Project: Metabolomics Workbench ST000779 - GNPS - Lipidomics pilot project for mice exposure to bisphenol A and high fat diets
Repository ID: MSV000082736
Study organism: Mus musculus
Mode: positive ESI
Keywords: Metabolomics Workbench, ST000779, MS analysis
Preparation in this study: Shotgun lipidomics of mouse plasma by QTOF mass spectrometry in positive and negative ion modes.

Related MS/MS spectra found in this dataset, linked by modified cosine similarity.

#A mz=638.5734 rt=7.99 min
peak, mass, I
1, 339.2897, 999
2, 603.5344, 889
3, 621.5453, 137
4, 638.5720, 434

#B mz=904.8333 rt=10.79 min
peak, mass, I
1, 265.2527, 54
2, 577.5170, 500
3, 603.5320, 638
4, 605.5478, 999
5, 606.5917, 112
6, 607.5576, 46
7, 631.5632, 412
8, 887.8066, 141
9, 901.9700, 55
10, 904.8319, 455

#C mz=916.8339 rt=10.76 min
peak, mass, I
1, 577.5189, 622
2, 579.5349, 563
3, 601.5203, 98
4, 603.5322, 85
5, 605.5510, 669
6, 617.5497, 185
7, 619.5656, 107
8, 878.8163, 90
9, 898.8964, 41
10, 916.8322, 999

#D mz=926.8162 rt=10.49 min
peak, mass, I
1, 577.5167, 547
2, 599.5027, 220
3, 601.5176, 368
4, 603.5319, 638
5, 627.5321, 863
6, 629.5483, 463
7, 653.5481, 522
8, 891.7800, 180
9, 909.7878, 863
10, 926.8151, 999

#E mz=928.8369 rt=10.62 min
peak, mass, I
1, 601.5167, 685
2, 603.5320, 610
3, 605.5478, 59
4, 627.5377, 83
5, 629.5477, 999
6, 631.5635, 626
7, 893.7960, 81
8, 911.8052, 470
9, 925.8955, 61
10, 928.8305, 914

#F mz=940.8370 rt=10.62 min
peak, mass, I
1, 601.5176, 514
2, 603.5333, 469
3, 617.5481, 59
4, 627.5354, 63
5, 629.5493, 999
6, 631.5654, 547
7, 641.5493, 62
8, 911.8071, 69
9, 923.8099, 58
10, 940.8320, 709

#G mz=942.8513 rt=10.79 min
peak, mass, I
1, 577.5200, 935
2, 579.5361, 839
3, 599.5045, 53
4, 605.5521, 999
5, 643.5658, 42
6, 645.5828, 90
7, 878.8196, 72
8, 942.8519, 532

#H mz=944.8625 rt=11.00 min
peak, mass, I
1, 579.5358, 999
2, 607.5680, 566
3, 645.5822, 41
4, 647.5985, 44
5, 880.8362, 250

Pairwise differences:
G vs C: delta m/z 26.0174, +C2H2
H vs G: delta m/z 2.0112, +H2
F vs C: delta m/z 24.0031, +C2
F vs E: delta m/z 12.0001, +C
E vs B: delta m/z 24.0037, +C2
E vs D: delta m/z 2.0208, +H2
B vs A: delta m/z 266.2599, +C18H34O

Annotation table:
G: Fragments: 645.5828 C42H77O4+, 605.5521 C39H73O4+, 579.5361 C37H71O4+, 577.5200 C37H69O4+. Ion C60H112NO6+, likely [M+NH4]+ of C60H108O6; structure open. Class: Glycerolipids.
C: Lipid: TG 55:3 (C58H106O6, [M+NH4]+).
H: The ion is C60H114NO6+.
F: Lipid: TG 57:5 (C60H106O6, [M+NH4]+). Only the total of carbons and double bonds is known.
E: Lipid: TG 56:4 (C59H106O6, [M+NH4]+). Only the total of carbons and double bonds is known.
B: Fragment formulas: 887.8066 C57H107O6+, 265.2527 C18H33O+. triacylglycerol; TG 54:2; C57H106O6; [M+NH4]+. Sum composition; the individual chains are not resolved.
D: Main product ions: 891.7800 C59H103O5+, 601.5176 C39H69O4+, 599.5027 C39H67O4+. Level 3: TG 56:5 | C59H104O6 | [M+NH4]+.
A: diacylglycerol; DG 18:1_18:1; C39H72O5; [M+NH4]+.
